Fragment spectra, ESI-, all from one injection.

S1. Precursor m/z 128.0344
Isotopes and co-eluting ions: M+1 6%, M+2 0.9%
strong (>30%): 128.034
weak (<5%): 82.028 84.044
Composition C5H6NO3-; not identified further. RT 286 s. Energy setting: 40.
Assigned peaks: 128.034 C5H6NO3- precursor; 84.044 C4H6NO-; 82.028 C4H4NO-

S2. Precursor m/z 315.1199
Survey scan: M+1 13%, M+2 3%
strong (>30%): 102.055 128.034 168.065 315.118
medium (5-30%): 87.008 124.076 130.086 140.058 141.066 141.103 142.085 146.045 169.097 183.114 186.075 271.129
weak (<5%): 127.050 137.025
Composition C13H19N2O7-; not identified further. RT 286 s. Energy setting: 40.
Assigned peaks: 315.118 C13H19N2O7- precursor; 271.129 C12H19N2O5-; 186.075 C8H12NO4-; 183.114 C9H15N2O2-; 169.097 C8H13N2O2-; 168.065 C8H10NO3-; 146.045 C5H8NO4-; 142.085 C7H12NO2-; 141.103 C7H13N2O-; 141.066 C6H9N2O2-; 130.086 C6H12NO2-; 128.034 C5H6NO3-; 127.050 C5H7N2O2-; 124.076 C7H10NO-; 102.055 C4H8NO2-; 87.008 C3H3O3-

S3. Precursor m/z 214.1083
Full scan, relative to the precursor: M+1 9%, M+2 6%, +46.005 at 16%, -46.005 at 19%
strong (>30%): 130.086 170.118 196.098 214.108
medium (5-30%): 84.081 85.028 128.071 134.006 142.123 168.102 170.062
Composition C10H16NO4-; not identified further. RT 286 s. Energy setting: 40.
Assigned peaks: 214.108 C10H16NO4- precursor; 170.118 C9H16NO2-; 168.102 C9H14NO2-; 142.123 C8H16NO-; 130.086 C6H12NO2-; 128.071 C6H10NO2-; 85.028 C4H5O2-; 84.081 C5H10N-

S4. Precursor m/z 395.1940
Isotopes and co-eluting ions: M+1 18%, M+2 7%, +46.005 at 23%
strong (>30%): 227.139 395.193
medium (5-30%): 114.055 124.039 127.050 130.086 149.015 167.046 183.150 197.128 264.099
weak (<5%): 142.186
Composition C18H27N4O6-; not identified further. RT 286 s. Energy setting: 40.
Assigned peaks: 395.193 C18H27N4O6- precursor; 227.139 C11H19N2O3-; 197.128 C10H17N2O2-; 183.150 C10H19N2O-; 167.046 C7H7N2O3-; 130.086 C6H12NO2-; 127.050 C5H7N2O2-; 124.039 C6H6NO2-; 114.055 C5H8NO2-

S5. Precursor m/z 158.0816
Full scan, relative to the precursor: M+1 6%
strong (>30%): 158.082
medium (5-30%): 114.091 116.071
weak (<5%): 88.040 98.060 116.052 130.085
Composition C7H12NO3-; not identified further. Likely class: Carboxylic acids and derivatives. RT 287 s. Energy setting: 40.
Assigned peaks: 158.082 C7H12NO3- precursor; 130.085 C6H12NO2-; 116.071 C5H10NO2-; 114.091 C6H12NO-; 98.060 C5H8NO-; 88.040 C3H6NO2-

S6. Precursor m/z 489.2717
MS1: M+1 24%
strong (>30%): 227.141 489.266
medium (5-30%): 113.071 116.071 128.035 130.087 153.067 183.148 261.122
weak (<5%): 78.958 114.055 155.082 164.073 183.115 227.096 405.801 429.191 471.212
Composition C25H37N4O6-; not identified further. Likely class: Carboxylic acids and derivatives. RT 287 s. Energy setting: 40.
Assigned peaks: 489.266 C25H37N4O6- precursor; 261.122 C14H17N2O3-; 183.148 C10H19N2O-; 183.115 C14H15-; 155.082 C7H11N2O2-; 153.067 C7H9N2O2-; 130.087 C6H12NO2-; 128.035 C5H6NO3-; 116.071 C5H10NO2-; 114.055 C5H8NO2-; 113.071 C5H9N2O-

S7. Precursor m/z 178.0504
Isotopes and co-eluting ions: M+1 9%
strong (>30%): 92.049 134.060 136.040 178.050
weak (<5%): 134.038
Likely formula C9H9NO3 ([M-H]-, ion C9H8NO3-). RT 287 s. Energy setting: 40.
Chance of each structure for C9H9NO3 [M-H]-: N-Acetylanthranilic acid, CC(=O)Nc1ccccc1C(=O)O 28%; 4-Acetamidobenzoic acid, CC(=O)Nc1ccc(C(=O)O)cc1 19%; not listed 53%
Assigned peaks: 178.050 C9H8NO3- precursor; 136.040 C7H6NO2-; 134.060 C8H8NO-; 92.049 C6H6N-

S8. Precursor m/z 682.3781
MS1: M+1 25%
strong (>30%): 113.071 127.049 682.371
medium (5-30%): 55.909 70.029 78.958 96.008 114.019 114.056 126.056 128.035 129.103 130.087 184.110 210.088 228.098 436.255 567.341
Likely formula C31H53N7O10 ([M-H]-, ion C31H52N7O10-). RT 287 s. Energy setting: 40.
Assigned peaks: 682.371 C31H52N7O10- precursor; 184.110 C13H14N-; 130.087 C6H12NO2-; 129.103 C6H13N2O-; 128.035 C5H6NO3-; 126.056 C6H8NO2-; 114.056 C5H8NO2-; 114.019 C4H4NO3-; 113.071 C5H9N2O-; 96.008 C4H2NO2-; 70.029 C3H4NO-

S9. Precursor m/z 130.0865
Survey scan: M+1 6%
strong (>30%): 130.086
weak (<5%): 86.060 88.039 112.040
Composition C6H12NO2-; not identified further. RT 287 s. Energy setting: 40.
Assigned peaks: 130.086 C6H12NO2- precursor; 88.039 C3H6NO2-; 86.060 C4H8NO-

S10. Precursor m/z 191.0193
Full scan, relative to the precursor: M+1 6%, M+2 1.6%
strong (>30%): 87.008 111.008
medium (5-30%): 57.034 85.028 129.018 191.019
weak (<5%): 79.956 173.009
C6H8O7, seen as [M-H]-. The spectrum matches Citric acid, O=C(O)CC(O)(CC(=O)O)C(=O)O (MSI level 2). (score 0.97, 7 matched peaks). RT 287 s. Energy setting: 40.
Assigned peaks: 191.019 C6H7O7- precursor; 129.018 C5H5O4-; 111.008 C5H3O3-; 87.008 C3H3O3-; 85.028 C4H5O2-; 57.034 C3H5O-

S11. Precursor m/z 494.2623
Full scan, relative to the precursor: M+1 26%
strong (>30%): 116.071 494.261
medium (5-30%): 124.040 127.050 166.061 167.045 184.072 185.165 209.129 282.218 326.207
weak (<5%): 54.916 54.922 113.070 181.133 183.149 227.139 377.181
Likely formula C23H37N5O7 ([M-H]-, ion C23H36N5O7-). Likely class: Polypeptides. RT 287 s. Energy setting: 40.
Assigned peaks: 494.261 C23H36N5O7- precursor; 377.181 C18H25N4O5-; 227.139 C11H19N2O3-; 209.129 C11H17N2O2-; 185.165 C10H21N2O-; 184.072 C7H10N3O3-; 183.149 C10H19N2O-; 181.133 C10H17N2O-; 167.045 C7H7N2O3-; 166.061 C7H8N3O2-; 127.050 C5H7N2O2-; 124.040 C6H6NO2-; 116.071 C5H10NO2-; 113.070 C5H9N2O-

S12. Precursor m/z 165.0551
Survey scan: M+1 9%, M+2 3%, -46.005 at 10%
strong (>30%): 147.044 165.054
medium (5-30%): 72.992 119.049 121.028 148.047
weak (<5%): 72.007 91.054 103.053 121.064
Putatively 3-phenyllactic acid (C9H10O3, [M-H]-): O=C(O)C(O)Cc1ccccc1 The isomer Tropic acid (O=C(O)C(CO)c1ccccc1) fits about as well. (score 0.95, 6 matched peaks). RT 287 s. Energy setting: 40.
Assigned peaks: 165.054 C9H9O3- precursor; 147.044 C9H7O2-; 119.049 C8H7O-; 103.053 C8H7-; 91.054 C7H7-; 72.992 C2HO3-

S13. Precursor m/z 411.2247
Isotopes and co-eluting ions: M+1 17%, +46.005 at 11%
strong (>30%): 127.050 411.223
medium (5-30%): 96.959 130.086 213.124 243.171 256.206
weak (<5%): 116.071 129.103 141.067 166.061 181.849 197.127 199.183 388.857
Unassigned. RT 288 s. Energy setting: 40.

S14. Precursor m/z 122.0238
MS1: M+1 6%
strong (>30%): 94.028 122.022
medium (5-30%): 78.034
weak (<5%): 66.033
Likely formula C6H5NO2 ([M-H]-, ion C6H4NO2-). RT 288 s. Energy setting: 40.
Chance of each structure for C6H5NO2 [M-H]-: Isonicotinic acid, O=C(O)c1ccncc1 24%; nicotinic acid, O=C(O)c1cccnc1 10%; 1,4-dihydrofuro[3,4-b]pyrrol-6-one, O=C1OCc2cc[nH]c21 10%; 2-hydroxy-4-iminocyclohexa-2,5-dien-1-one, N=C1C=CC(=O)C(O)=C1 6%; 1H-pyrrole-2,5-dicarbaldehyde, O=Cc1ccc(C=O)[nH]1 5%; not listed 45%
Assigned peaks: 122.022 C6H4NO2- precursor; 94.028 C5H4NO-; 78.034 C5H4N-; 66.033 C4H4N-

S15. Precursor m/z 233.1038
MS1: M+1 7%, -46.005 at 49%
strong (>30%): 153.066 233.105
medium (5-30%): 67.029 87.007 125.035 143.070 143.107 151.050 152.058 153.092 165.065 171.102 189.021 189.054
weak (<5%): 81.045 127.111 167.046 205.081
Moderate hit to Cyclo(his-pro), O=C1NC(Cc2cnc[nH]2)C(=O)N2CCCC12; C11H14N4O2 as [M-H]-. The formula is firmer than the structure. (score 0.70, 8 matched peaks). RT 288 s. Energy setting: 40.
Assigned peaks: 165.065 C8H9N2O2-; 153.066 C7H9N2O2-; 151.050 C7H7N2O2-; 125.035 C5H5N2O2-; 67.029 C3H3N2-

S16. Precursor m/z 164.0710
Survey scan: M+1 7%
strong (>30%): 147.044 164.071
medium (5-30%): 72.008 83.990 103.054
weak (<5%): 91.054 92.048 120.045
Composition C9H10NO2-; not identified further. Likely class: Carboxylic acids and derivatives. RT 289 s. Energy setting: 40.
Assigned peaks: 164.071 C9H10NO2- precursor; 147.044 C9H7O2-; 103.054 C8H7-; 72.008 C2H2NO2-

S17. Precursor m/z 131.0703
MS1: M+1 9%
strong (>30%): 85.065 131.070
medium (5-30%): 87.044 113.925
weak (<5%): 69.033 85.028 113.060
Composition C6H11O3-; not identified further. Likely class: Fatty Acyls. RT 289 s. Energy setting: 40.
Assigned peaks: 131.070 C6H11O3- precursor; 87.044 C4H7O2-; 85.065 C5H9O-; 69.033 C4H5O-

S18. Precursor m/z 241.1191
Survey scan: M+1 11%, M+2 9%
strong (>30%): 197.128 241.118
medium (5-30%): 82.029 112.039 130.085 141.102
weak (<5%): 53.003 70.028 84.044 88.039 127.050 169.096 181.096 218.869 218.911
Composition C11H17N2O4-; not identified further. Possibly formed in the source. RT 289 s. Energy setting: 40.
Assigned peaks: 241.118 C11H17N2O4- precursor; 197.128 C10H17N2O2-; 169.096 C8H13N2O2-; 141.102 C7H13N2O-; 130.085 C6H12NO2-; 112.039 C5H6NO2-; 88.039 C3H6NO2-; 82.029 C4H4NO-

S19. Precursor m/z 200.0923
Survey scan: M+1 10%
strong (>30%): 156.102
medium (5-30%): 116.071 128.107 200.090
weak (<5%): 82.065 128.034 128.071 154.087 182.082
Composition C9H14NO4-; not identified further. Likely class: Carboxylic acids and derivatives. RT 289 s. Energy setting: 40.
Assigned peaks: 200.090 C9H14NO4- precursor; 156.102 C8H14NO2-; 128.107 C7H14NO-; 116.071 C5H10NO2-

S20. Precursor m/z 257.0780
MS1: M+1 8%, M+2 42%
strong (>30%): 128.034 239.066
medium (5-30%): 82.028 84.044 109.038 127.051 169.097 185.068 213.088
Unassigned. RT 289 s. Energy setting: 40.

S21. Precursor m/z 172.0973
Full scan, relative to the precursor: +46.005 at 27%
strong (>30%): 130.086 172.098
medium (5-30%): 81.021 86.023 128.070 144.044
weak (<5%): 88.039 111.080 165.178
Likely formula C8H15NO3 ([M-H]-, ion C8H14NO3-). Likely class: Carboxylic acids and derivatives. RT 289 s. Energy setting: 40.
Chance of each structure for C8H15NO3 [M-H]-: N-acetyl-l-leucine, CC(=O)NC(CC(C)C)C(=O)O 18%; N-Acetyl-allo-isoleucine, CCC(C)C(NC(C)=O)C(=O)O 7%; N-acetyl-d-norleucine, CCCCC(NC(C)=O)C(=O)O 4%; not listed 71%
Assigned peaks: 172.098 C8H14NO3- precursor; 130.086 C6H12NO2-; 128.070 C6H10NO2-; 111.080 C7H11O-; 86.023 C3H4NO2-

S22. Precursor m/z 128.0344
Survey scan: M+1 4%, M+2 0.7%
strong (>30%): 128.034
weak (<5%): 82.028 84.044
Composition C5H6NO3-; not identified further. Likely class: Carboxylic acids and derivatives. RT 290 s. Energy setting: 40.
Assigned peaks: 128.034 C5H6NO3- precursor; 84.044 C4H6NO-; 82.028 C4H4NO-

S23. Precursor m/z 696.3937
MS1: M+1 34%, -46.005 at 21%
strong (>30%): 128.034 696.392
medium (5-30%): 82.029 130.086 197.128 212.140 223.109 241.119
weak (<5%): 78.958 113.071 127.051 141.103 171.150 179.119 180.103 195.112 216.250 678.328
No confident match or formula. RT 290 s. Energy setting: 40.

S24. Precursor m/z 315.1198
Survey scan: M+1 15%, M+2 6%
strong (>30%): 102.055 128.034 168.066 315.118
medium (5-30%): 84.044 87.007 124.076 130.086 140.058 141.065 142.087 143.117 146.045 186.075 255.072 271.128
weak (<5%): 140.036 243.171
Composition C13H19N2O7-; not identified further. RT 290 s. Energy setting: 40.
Assigned peaks: 315.118 C13H19N2O7- precursor; 271.128 C12H19N2O5-; 186.075 C8H12NO4-; 168.066 C8H10NO3-; 146.045 C5H8NO4-; 143.117 C7H15N2O-; 142.087 C7H12NO2-; 141.065 C6H9N2O2-; 130.086 C6H12NO2-; 128.034 C5H6NO3-; 124.076 C7H10NO-; 102.055 C4H8NO2-; 87.007 C3H3O3-; 84.044 C4H6NO-

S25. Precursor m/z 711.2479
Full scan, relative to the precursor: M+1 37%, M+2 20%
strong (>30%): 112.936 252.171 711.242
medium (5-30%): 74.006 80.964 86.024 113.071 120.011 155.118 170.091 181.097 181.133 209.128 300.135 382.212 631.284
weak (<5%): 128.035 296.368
Unknown. RT 290 s. Energy setting: 40.

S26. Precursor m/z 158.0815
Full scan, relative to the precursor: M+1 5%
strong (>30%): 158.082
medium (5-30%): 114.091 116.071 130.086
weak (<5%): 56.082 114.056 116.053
Composition C7H12NO3-; not identified further. RT 290 s. Energy setting: 40.
Assigned peaks: 158.082 C7H12NO3- precursor; 130.086 C6H12NO2-; 116.071 C5H10NO2-; 114.091 C6H12NO-; 114.056 C5H8NO2-

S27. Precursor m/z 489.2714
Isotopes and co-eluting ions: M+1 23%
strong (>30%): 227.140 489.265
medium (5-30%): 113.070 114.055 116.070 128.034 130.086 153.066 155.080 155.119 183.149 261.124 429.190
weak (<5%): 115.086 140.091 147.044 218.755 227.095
Composition C25H37N4O6-; not identified further. RT 290 s. Energy setting: 40.
Assigned peaks: 489.265 C25H37N4O6- precursor; 261.124 C14H17N2O3-; 227.140 C11H19N2O3-; 183.149 C10H19N2O-; 155.119 C8H15N2O-; 155.080 C7H11N2O2-; 153.066 C7H9N2O2-; 147.044 C9H7O2-; 130.086 C6H12NO2-; 128.034 C5H6NO3-; 116.070 C5H10NO2-; 115.086 C5H11N2O-; 114.055 C5H8NO2-; 113.070 C5H9N2O-

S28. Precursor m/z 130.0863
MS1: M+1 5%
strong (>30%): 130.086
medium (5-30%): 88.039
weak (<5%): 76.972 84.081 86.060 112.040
Composition C6H12NO2-; not identified further. RT 290 s. Energy setting: 40.
Assigned peaks: 130.086 C6H12NO2- precursor; 88.039 C3H6NO2-; 86.060 C4H8NO-; 84.081 C5H10N-

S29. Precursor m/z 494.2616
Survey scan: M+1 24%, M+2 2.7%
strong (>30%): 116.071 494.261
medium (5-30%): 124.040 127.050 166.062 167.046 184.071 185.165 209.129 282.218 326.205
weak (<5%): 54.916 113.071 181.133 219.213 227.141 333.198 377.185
Likely formula C23H37N5O7 ([M-H]-, ion C23H36N5O7-). Likely class: Polypeptides. RT 290 s. Energy setting: 40.
Assigned peaks: 494.261 C23H36N5O7- precursor; 333.198 C15H29N2O6-; 326.205 C16H28N3O4-; 227.141 C16H19O-; 209.129 C11H17N2O2-; 185.165 C10H21N2O-; 184.071 C7H10N3O3-; 181.133 C10H17N2O-; 167.046 C7H7N2O3-; 166.062 C7H8N3O2-; 127.050 C5H7N2O2-; 124.040 C6H6NO2-; 116.071 C5H10NO2-; 113.071 C5H9N2O-
